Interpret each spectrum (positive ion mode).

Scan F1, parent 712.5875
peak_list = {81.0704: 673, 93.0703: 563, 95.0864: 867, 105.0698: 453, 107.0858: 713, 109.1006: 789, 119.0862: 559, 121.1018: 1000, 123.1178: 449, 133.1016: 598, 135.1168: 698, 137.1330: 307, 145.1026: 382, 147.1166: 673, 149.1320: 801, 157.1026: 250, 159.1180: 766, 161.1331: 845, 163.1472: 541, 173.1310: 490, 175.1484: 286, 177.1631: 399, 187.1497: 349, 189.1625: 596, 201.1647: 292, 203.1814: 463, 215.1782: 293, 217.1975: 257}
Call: C45H78NO5+; most likely C45H74O5 as [M+NH4]+. No structure assigned. Confidence 0.91. Observed at 977 s.

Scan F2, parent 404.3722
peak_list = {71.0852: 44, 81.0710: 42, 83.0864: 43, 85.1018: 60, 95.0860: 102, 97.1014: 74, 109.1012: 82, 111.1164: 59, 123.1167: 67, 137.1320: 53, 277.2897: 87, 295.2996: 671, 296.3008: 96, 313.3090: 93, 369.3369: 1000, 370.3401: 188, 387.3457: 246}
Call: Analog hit: MG 16:0 | [M+NH4]+ | delta +56.0626 | +C4H8. That gives C23H46O4 ([M+NH4]+). Most simply C4H8 more (longer chain), position undetermined. The link is tentative. Observed at 844 s.

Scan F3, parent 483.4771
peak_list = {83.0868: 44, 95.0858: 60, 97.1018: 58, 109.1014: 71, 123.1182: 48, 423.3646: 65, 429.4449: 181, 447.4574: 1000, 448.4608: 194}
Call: C31H63O3+; most likely C31H62O3 as [M+H]+. No structure assigned. Confidence 0.94. Observed at 910 s.

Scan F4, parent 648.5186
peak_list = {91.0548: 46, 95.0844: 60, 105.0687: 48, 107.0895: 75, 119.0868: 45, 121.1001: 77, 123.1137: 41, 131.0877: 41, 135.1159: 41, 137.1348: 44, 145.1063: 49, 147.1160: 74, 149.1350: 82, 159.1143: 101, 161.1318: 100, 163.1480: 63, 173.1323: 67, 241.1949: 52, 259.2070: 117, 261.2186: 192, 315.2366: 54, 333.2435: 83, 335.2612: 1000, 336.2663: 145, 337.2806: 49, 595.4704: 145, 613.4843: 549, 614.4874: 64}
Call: The ion is C39H70NO6+. Confidence 0.90. Observed at 933 s.

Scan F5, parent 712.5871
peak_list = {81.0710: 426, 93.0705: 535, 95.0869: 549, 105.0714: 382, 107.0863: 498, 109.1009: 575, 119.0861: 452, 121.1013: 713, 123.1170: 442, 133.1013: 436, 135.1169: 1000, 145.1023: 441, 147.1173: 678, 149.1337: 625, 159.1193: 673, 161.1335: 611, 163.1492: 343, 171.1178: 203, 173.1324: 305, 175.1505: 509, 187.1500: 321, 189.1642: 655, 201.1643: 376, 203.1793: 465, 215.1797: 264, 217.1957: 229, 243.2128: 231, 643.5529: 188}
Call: Fragment formulas: 189.1642 C14H21+, 109.1009 C8H13+. C45H78NO5+; most likely C45H74O5 as [M+NH4]+. No structure assigned. Confidence 0.91. Observed at 946 s.

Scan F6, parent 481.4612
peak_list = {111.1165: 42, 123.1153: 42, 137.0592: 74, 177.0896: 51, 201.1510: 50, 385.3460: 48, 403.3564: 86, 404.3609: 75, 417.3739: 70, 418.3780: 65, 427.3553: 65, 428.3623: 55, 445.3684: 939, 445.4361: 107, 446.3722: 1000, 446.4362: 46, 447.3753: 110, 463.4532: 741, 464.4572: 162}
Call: No annotation. Observed at 927 s.

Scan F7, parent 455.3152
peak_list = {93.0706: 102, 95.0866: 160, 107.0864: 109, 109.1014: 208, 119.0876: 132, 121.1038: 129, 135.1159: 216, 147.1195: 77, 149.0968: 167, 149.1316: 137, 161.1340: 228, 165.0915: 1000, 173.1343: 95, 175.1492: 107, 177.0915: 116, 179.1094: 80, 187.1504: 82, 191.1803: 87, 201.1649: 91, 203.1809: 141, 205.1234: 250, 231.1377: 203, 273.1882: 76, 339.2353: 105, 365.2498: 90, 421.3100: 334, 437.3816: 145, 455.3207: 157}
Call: The ion is C29H43O4+. Confidence 0.92. Observed at 924 s.
Ranked candidates for C29H42O4 [M+H]+: 0.14 13'-carboxy-alpha-tocotrienol, CC(=CCCC(C)=CCCC1(C)CCc2c(C)c(O)c(C)c(C)c2O1)CCC=C(C)C(=O)O; 0.86 something else

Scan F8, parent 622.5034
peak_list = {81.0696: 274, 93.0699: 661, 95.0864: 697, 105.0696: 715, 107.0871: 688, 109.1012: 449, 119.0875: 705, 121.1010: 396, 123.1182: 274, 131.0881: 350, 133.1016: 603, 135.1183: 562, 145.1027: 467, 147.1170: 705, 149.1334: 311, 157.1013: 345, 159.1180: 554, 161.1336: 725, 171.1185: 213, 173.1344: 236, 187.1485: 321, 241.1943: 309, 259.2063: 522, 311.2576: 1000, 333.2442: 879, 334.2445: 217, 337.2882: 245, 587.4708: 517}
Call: Main product ions: 311.2576 C19H35O3+, 105.0696 C8H9+, 95.0864 C7H11+. The ion is C37H68NO6+. Confidence 0.92. Observed at 956 s.

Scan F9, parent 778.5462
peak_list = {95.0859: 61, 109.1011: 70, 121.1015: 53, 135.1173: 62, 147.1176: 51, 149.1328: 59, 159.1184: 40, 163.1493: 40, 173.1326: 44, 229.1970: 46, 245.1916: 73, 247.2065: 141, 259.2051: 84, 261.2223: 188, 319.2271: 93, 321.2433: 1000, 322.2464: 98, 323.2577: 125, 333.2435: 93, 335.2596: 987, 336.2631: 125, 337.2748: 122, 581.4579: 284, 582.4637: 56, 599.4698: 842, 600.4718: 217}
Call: The ion is best explained as C44H76NO10+. Observed at 897 s.

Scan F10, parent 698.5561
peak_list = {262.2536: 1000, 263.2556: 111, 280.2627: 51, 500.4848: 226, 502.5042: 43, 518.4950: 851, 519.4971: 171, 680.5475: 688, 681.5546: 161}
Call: C40H76NO8+; most likely C40H75NO8 as [M+H]+. No structure assigned. Confidence 0.97. Observed at 921 s.

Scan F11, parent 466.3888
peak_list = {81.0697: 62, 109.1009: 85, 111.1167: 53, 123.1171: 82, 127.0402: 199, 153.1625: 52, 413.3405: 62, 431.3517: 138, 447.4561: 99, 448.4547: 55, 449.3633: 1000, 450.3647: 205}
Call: C28H52NO4+; most likely C28H48O4 as [M+NH4]+. No structure assigned. Confidence 0.96. Observed at 963 s.
Ranked candidates for C28H48O4 [M+NH4]+: 0.29 4-hydroxy-6-(2-oxotricosyl)pyran-2-one, CCCCCCCCCCCCCCCCCCCCCC(=O)Cc1cc(O)cc(=O)o1; 0.71 something else

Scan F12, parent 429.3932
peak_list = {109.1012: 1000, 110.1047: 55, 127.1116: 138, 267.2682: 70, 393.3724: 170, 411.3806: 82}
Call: C26H53O4+; most likely C26H52O4 as [M+H]+. No structure assigned. Confidence 0.99. Observed at 857 s.

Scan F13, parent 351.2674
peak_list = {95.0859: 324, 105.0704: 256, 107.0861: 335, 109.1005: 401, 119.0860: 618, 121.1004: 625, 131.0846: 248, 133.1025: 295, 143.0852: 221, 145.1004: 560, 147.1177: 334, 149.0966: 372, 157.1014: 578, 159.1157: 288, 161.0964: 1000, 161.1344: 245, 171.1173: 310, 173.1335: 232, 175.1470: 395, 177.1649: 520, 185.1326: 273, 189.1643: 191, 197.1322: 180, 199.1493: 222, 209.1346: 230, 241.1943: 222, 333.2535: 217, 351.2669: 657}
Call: Fragment formulas: 161.0964 C11H13O+, 157.1014 C12H13+, 119.0860 C9H11+. The ion is C25H35O+. Class: Prenol lipids. Confidence 1.00. Observed at 868 s.

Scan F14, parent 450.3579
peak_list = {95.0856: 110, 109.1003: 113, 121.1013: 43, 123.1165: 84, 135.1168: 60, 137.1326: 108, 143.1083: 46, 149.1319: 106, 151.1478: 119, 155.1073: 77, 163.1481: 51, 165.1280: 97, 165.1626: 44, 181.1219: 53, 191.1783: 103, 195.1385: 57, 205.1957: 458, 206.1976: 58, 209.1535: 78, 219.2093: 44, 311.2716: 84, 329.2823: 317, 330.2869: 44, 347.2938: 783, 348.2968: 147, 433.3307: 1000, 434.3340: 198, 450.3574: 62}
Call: Assigned ions: 433.3307 C27H45O4+, 347.2938 C23H39O2+, 205.1957 C15H25+, 151.1478 C11H19+, 109.1003 C8H13+, 95.0856 C7H11+. The ion is C27H48NO4+. Confidence 0.96. Observed at 847 s.

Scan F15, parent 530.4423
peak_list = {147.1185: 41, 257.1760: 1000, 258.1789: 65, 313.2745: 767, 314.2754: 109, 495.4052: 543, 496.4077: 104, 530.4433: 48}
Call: No annotation. Observed at 901 s.

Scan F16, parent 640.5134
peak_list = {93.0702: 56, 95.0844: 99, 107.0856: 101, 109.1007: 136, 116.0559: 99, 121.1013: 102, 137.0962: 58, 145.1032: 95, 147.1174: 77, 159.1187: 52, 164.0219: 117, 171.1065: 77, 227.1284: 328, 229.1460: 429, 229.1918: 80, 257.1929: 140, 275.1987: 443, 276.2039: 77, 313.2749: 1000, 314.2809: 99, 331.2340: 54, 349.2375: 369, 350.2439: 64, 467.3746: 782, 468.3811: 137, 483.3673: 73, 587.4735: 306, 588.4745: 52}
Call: Main product ions: 467.3746 C28H51O5+, 349.2375 C21H33O4+, 313.2749 C19H37O3+. The ion is C37H70NO7+. Confidence 0.98. Observed at 925 s.

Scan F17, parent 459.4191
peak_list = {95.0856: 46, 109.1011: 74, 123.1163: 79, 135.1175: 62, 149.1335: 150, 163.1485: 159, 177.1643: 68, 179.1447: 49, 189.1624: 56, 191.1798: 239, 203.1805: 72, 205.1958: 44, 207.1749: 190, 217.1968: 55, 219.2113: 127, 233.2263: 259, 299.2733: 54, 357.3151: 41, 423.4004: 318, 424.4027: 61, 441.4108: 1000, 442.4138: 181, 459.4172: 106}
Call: C31H55O2+; most likely C31H54O2 as [M+H]+. No structure assigned. Confidence 0.99. Observed at 978 s.

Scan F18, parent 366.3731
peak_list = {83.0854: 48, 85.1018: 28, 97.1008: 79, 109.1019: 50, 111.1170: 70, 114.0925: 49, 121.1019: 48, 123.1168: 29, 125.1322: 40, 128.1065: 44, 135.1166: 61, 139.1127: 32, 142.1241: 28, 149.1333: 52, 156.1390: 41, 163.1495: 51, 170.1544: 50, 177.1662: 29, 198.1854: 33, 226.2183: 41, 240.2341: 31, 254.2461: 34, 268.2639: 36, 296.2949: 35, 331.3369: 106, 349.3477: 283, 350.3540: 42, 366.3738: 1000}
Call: The ion is C24H48NO+. Class: Fatty Acyls. Confidence 1.00. Observed at 952 s.

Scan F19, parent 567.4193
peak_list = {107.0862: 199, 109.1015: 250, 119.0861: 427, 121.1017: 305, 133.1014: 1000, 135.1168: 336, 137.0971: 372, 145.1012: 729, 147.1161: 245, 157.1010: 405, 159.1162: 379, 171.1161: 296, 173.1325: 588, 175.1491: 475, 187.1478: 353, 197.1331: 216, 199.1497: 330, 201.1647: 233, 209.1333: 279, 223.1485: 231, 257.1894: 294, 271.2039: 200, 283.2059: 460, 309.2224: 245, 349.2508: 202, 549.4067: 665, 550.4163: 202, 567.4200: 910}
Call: C40H55O2+; most likely C40H54O2 as [M+H]+. No structure assigned. Confidence 0.95. Observed at 874 s.

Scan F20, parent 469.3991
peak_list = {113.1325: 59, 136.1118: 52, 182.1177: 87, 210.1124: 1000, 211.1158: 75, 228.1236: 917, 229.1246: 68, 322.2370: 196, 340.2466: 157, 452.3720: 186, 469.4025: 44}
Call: Tentative composition C27H53N2O4+. Confidence 0.75. Observed at 862 s.

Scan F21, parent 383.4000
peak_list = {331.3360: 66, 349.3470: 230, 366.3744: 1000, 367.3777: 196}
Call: The ion is C24H51N2O+. Confidence 0.98. Observed at 954 s.

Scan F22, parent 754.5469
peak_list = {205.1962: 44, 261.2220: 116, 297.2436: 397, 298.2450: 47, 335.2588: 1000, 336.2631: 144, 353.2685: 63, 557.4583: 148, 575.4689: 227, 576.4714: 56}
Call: Level 4: C42H76NO10+. Observed at 947 s.

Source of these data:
Source given for the study: eudicotyledons
Instrument: Maxis II q-TOF
Preparation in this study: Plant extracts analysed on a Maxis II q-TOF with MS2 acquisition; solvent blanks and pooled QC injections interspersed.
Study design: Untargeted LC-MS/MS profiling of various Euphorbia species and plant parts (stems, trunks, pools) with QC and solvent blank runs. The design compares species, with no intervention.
Study: Various plant parts
MassIVE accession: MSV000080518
